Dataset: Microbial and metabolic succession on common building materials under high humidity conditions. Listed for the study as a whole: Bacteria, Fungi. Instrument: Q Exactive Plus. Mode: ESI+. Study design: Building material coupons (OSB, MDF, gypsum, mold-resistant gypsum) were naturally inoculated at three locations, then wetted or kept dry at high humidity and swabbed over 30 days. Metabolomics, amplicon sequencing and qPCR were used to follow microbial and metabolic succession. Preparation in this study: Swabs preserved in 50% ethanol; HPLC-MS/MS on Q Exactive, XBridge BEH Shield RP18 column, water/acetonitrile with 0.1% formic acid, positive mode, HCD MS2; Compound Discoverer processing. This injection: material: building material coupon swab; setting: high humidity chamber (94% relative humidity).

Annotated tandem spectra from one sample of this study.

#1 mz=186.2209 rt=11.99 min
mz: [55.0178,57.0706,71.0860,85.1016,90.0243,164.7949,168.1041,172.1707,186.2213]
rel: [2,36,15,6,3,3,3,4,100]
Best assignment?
The ion is C12H28N+. Likely class: Organonitrogen compounds. Confidence 1.00.
Fragment ions: 57.0706: C4H9+; 71.0860: C5H11+; 85.1016: C6H13+; 186.2213: C12H28N+ precursor

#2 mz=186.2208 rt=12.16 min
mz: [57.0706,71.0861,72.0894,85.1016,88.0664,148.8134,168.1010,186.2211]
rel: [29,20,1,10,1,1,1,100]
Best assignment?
The ion is C12H28N+. Likely class: Organonitrogen compounds. Confidence 1.00.
Fragment ions: 57.0706: C4H9+; 71.0861: C5H11+; 85.1016: C6H13+; 186.2211: C12H28N+ precursor

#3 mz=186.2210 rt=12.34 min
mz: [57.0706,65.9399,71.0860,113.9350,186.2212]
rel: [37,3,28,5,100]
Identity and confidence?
The ion is C12H28N+. Likely class: Organonitrogen compounds. Confidence 1.00.
Fragment ions: 57.0706: C4H9+; 71.0860: C5H11+; 186.2212: C12H28N+ precursor

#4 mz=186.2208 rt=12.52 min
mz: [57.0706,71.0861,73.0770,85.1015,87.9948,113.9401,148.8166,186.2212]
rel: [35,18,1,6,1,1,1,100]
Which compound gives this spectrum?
The ion is C12H28N+. Likely class: Organonitrogen compounds. Confidence 1.00.
Fragment ions: 57.0706: C4H9+; 71.0861: C5H11+; 85.1015: C6H13+; 186.2212: C12H28N+ precursor

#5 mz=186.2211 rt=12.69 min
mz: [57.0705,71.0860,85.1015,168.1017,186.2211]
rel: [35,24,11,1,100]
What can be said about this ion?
The ion is C12H28N+. Likely class: Organonitrogen compounds. Confidence 1.00.
Fragment ions: 57.0705: C4H9+; 71.0860: C5H11+; 85.1015: C6H13+; 186.2211: C12H28N+ precursor

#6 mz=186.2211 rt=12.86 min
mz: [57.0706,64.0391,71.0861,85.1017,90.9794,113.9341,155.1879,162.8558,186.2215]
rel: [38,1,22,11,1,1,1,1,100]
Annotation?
The ion is C12H28N+. Likely class: Organonitrogen compounds. Confidence 1.00.
Fragment ions: 57.0706: C4H9+; 71.0861: C5H11+; 85.1017: C6H13+; 186.2215: C12H28N+ precursor

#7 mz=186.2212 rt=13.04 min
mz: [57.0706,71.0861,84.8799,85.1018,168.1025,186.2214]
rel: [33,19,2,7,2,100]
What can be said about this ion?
The ion is C12H28N+. Likely class: Organonitrogen compounds. Confidence 1.00.
Fragment ions: 57.0706: C4H9+; 71.0861: C5H11+; 85.1018: C6H13+; 186.2214: C12H28N+ precursor

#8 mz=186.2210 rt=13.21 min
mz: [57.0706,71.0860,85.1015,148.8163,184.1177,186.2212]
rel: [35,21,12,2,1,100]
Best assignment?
The ion is C12H28N+. Likely class: Organonitrogen compounds. Confidence 1.00.
Fragment ions: 57.0706: C4H9+; 71.0860: C5H11+; 85.1015: C6H13+; 186.2212: C12H28N+ precursor

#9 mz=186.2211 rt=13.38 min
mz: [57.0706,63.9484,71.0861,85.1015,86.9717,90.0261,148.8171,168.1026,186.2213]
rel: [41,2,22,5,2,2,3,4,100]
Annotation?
The ion is C12H28N+. Likely class: Organonitrogen compounds. Confidence 1.00.
Fragment ions: 57.0706: C4H9+; 71.0861: C5H11+; 85.1015: C6H13+; 186.2213: C12H28N+ precursor

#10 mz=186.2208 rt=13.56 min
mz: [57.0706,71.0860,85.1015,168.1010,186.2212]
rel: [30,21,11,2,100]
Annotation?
The ion is C12H28N+. Likely class: Organonitrogen compounds. Confidence 1.00.
Fragment ions: 57.0706: C4H9+; 71.0860: C5H11+; 85.1015: C6H13+; 186.2212: C12H28N+ precursor

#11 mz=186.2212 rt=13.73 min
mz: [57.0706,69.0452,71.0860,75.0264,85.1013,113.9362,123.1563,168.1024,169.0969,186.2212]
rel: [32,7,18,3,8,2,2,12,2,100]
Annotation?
The ion is C12H28N+. Likely class: Organonitrogen compounds. Confidence 1.00.
Fragment ions: 57.0706: C4H9+; 71.0860: C5H11+; 85.1013: C6H13+; 186.2212: C12H28N+ precursor

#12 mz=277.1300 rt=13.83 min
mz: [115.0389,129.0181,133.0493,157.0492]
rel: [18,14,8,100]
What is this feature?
Best structure, with high confidence: Triethyl citrate, CCOC(=O)CC(O)(CC(=O)OCC)C(=O)OCC (C12H20O7, [M+H]+). Likely class: Carboxylic acids and derivatives. Confidence 0.93.
Structure candidates for C12H20O7 [M+H]+, most likely first: Triethyl citrate, CCOC(=O)CC(O)(CC(=O)OCC)C(=O)OCC 0.93; something else 0.07
Fragment ions: 115.0389: C5H7O3+; 129.0181: C5H5O4+; 133.0493: C5H9O4+; 157.0492: C7H9O4+

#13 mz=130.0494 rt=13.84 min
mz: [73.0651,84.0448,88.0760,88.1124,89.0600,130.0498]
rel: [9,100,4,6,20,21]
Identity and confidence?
Ion C5H8NO3+, likely [M+H]+ of C5H7NO3; structure open. Confidence 0.96.
Structure candidates for C5H7NO3 [M+H]+, most likely first: Pyroglutamic acid, O=C1CCC(C(=O)O)N1 0.17; something else 0.83
Fragment ions: 84.0448: C4H6NO+ loss of CH2O2; 130.0498: C5H8NO3+ precursor

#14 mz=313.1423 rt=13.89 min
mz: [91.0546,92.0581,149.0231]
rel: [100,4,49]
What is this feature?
Benzyl butyl phthalate, CCCCOC(=O)c1ccccc1C(=O)OCc1ccccc1 or a close isomer (C19H20O4, [M+H]+). Likely class: Benzene and substituted derivatives. Confidence 0.98.
Structure candidates for C19H20O4 [M+H]+, most likely first: Benzyl butyl phthalate, CCCCOC(=O)c1ccccc1C(=O)OCc1ccccc1 0.48; something else 0.52
Fragment ions: 91.0546: C7H7+; 149.0231: C8H5O3+

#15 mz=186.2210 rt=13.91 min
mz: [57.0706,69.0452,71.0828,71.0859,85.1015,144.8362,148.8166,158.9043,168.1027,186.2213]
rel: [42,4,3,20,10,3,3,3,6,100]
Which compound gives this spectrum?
The ion is C12H28N+. Likely class: Organonitrogen compounds. Confidence 1.00.
Fragment ions: 57.0706: C4H9+; 71.0859: C5H11+; 85.1015: C6H13+; 186.2213: C12H28N+ precursor

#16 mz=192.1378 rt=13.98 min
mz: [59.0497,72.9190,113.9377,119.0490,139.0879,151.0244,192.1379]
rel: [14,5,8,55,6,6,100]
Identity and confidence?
The ion is C12H18NO+. Likely class: Benzene and substituted derivatives. Confidence 1.00.
Fragment ions: 59.0497: C3H7O+; 119.0490: C8H7O+ loss of C4H11N; 192.1379: C12H18NO+ precursor

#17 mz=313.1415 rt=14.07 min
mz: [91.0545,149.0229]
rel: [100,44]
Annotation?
Benzyl butyl phthalate, CCCCOC(=O)c1ccccc1C(=O)OCc1ccccc1 or a close isomer (C19H20O4, [M+H]+). Likely class: Benzene and substituted derivatives. Confidence 0.96.
Structure candidates for C19H20O4 [M+H]+, most likely first: Benzyl butyl phthalate, CCCCOC(=O)c1ccccc1C(=O)OCc1ccccc1 0.47; something else 0.53
Fragment ions: 91.0545: C7H7+; 149.0229: C8H5O3+

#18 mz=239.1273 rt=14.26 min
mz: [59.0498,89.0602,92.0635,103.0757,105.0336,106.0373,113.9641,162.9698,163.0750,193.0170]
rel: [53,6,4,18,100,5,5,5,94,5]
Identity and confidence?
Ion C13H19O4+, likely [M+H]+ of C13H18O4; structure open. Confidence 0.97.
Structure candidates for C13H18O4 [M+H]+, most likely first: 2-[2-(2-methoxyethoxy)ethoxy]-1-phenylethanone, COCCOCCOCC(=O)c1ccccc1 0.14; 1-(2-hydroxypropoxy)propan-2-yl benzoate, CC(O)COCC(C)OC(=O)c1ccccc1 0.09; something else 0.77
Fragment ions: 59.0498: C3H7O+; 89.0602: C4H9O2+; 103.0757: C5H11O2+; 105.0336: C7H5O+; 163.0750: C10H11O2+ loss of C3H8O2

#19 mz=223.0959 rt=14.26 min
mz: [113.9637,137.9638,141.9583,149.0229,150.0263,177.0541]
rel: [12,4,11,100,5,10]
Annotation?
Best structure, with high confidence: Diethyl phthalate, CCOC(=O)c1ccccc1C(=O)OCC (C12H14O4, [M+H]+). Likely class: Benzene and substituted derivatives. Confidence 0.95.
Structure candidates for C12H14O4 [M+H]+, most likely first: Diethyl phthalate, CCOC(=O)c1ccccc1C(=O)OCC 0.95; something else 0.05
Fragment ions: 149.0229: C8H5O3+ loss of C4H10O; 177.0541: C10H9O3+ loss of C2H6O

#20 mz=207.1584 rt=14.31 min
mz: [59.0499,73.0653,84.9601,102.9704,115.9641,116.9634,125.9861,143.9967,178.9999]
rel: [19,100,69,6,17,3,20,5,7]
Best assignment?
Ion C10H23O4+, likely [M+H]+ of C10H22O4; structure open. Likely class: Organooxygen compounds. Confidence 0.94.
Structure candidates for C10H22O4 [M+H]+, most likely first: COCC(C)OCC(C)OCC(C)O 0.29; 2-[2-(2-methoxypropoxy)propoxy]propan-1-ol, COC(C)COC(C)COC(C)CO 0.11; 2-[1-(1-methoxypropan-2-yloxy)propan-2-yloxy]propan-1-ol, COCC(C)OCC(C)OC(C)CO 0.04; 1-[1-(2-methoxypropoxy)propan-2-yloxy]propan-2-ol, COC(C)COCC(C)OCC(C)O 0.04; something else 0.52
Fragment ions: 59.0499: C3H7O+; 73.0653: C4H9O+

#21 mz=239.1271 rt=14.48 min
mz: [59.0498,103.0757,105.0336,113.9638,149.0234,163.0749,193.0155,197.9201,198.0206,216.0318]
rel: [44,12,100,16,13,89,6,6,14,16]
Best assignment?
Ion C13H19O4+, likely [M+H]+ of C13H18O4; structure open. Confidence 0.97.
Structure candidates for C13H18O4 [M+H]+, most likely first: 2-[2-(2-methoxyethoxy)ethoxy]-1-phenylethanone, COCCOCCOCC(=O)c1ccccc1 0.14; 1-(2-hydroxypropoxy)propan-2-yl benzoate, CC(O)COCC(C)OC(=O)c1ccccc1 0.09; something else 0.77
Fragment ions: 59.0498: C3H7O+; 103.0757: C5H11O2+; 105.0336: C7H5O+; 163.0749: C10H11O2+ loss of C3H8O2

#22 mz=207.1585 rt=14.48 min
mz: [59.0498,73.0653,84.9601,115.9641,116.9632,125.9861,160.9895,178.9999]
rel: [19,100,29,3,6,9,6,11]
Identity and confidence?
Ion C10H23O4+, likely [M+H]+ of C10H22O4; structure open. Likely class: Organooxygen compounds. Confidence 0.92.
Structure candidates for C10H22O4 [M+H]+, most likely first: COCC(C)OCC(C)OCC(C)O 0.29; 2-[2-(2-methoxypropoxy)propoxy]propan-1-ol, COC(C)COC(C)COC(C)CO 0.11; 2-[1-(1-methoxypropan-2-yloxy)propan-2-yloxy]propan-1-ol, COCC(C)OCC(C)OC(C)CO 0.04; 1-[1-(2-methoxypropoxy)propan-2-yloxy]propan-2-ol, COC(C)COCC(C)OCC(C)O 0.04; something else 0.52
Fragment ions: 59.0498: C3H7O+; 73.0653: C4H9O+

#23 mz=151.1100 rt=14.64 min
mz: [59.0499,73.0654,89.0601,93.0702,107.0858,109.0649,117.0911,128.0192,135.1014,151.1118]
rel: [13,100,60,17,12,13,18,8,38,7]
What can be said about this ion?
The ion is C10H15O+. Confidence 1.00.
Fragment ions: 59.0499: C3H7O+ loss of C7H8; 73.0654: C4H9O+ loss of C6H6; 93.0702: C7H9+ loss of C3H6O; 107.0858: C8H11+ loss of C2H4O; 109.0649: C7H9O+ loss of C3H6; 151.1118: C10H15O+ precursor

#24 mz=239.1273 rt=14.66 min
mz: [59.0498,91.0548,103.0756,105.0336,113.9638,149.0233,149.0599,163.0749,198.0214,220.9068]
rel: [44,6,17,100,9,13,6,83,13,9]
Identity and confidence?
Ion C13H19O4+, likely [M+H]+ of C13H18O4; structure open. Confidence 0.97.
Structure candidates for C13H18O4 [M+H]+, most likely first: 2-[2-(2-methoxyethoxy)ethoxy]-1-phenylethanone, COCCOCCOCC(=O)c1ccccc1 0.14; 1-(2-hydroxypropoxy)propan-2-yl benzoate, CC(O)COCC(C)OC(=O)c1ccccc1 0.09; something else 0.77
Fragment ions: 59.0498: C3H7O+; 91.0548: C7H7+; 103.0756: C5H11O2+; 105.0336: C7H5O+; 149.0599: C9H9O2+ loss of C4H10O2; 163.0749: C10H11O2+ loss of C3H8O2

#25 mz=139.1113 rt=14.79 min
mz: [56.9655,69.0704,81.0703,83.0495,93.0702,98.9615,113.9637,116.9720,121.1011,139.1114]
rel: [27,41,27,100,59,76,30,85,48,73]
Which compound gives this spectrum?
The ion is C9H15O+. Confidence 1.00.
Structure candidates for C9H14O [M+H]+, most likely first: 2,4-Nonadienal, CCCCC=CC=CC=O 0.09; Isophorone, CC1=CC(=O)CC(C)(C)C1 0.09; CC(C)C1C=CC(=O)CC1 0.04; something else 0.78
Fragment ions: 69.0704: C5H9+ loss of C4H6O; 81.0703: C6H9+ loss of C3H6O; 83.0495: C5H7O+ loss of C4H8; 93.0702: C7H9+ loss of C2H6O; 121.1011: C9H13+ loss of H2O; 139.1114: C9H15O+ precursor

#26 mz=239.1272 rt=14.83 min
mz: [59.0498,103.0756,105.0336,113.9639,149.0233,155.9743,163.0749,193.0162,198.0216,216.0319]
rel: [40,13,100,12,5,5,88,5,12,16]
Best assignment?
Ion C13H19O4+, likely [M+H]+ of C13H18O4; structure open. Confidence 0.96.
Structure candidates for C13H18O4 [M+H]+, most likely first: 2-[2-(2-methoxyethoxy)ethoxy]-1-phenylethanone, COCCOCCOCC(=O)c1ccccc1 0.14; 1-(2-hydroxypropoxy)propan-2-yl benzoate, CC(O)COCC(C)OC(=O)c1ccccc1 0.09; something else 0.77
Fragment ions: 59.0498: C3H7O+; 103.0756: C5H11O2+; 105.0336: C7H5O+; 163.0749: C10H11O2+ loss of C3H8O2

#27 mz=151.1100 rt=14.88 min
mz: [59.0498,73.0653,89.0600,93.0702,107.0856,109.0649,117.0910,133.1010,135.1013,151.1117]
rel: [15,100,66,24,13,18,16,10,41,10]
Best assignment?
The ion is C10H15O+. Confidence 1.00.
Fragment ions: 59.0498: C3H7O+ loss of C7H8; 73.0653: C4H9O+ loss of C6H6; 93.0702: C7H9+ loss of C3H6O; 107.0856: C8H11+ loss of C2H4O; 109.0649: C7H9O+ loss of C3H6; 133.1010: C10H13+ loss of H2O; 151.1117: C10H15O+ precursor

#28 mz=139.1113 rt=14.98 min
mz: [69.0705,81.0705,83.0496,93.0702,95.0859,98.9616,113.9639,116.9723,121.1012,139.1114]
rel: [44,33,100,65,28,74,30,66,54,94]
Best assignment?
The ion is C9H15O+. Confidence 1.00.
Structure candidates for C9H14O [M+H]+, most likely first: 2,4-Nonadienal, CCCCC=CC=CC=O 0.09; Isophorone, CC1=CC(=O)CC(C)(C)C1 0.09; CC(C)C1C=CC(=O)CC1 0.04; something else 0.78
Fragment ions: 69.0705: C5H9+ loss of C4H6O; 81.0705: C6H9+ loss of C3H6O; 83.0496: C5H7O+ loss of C4H8; 93.0702: C7H9+ loss of C2H6O; 95.0859: C7H11+ loss of C2H4O; 121.1012: C9H13+ loss of H2O; 139.1114: C9H15O+ precursor
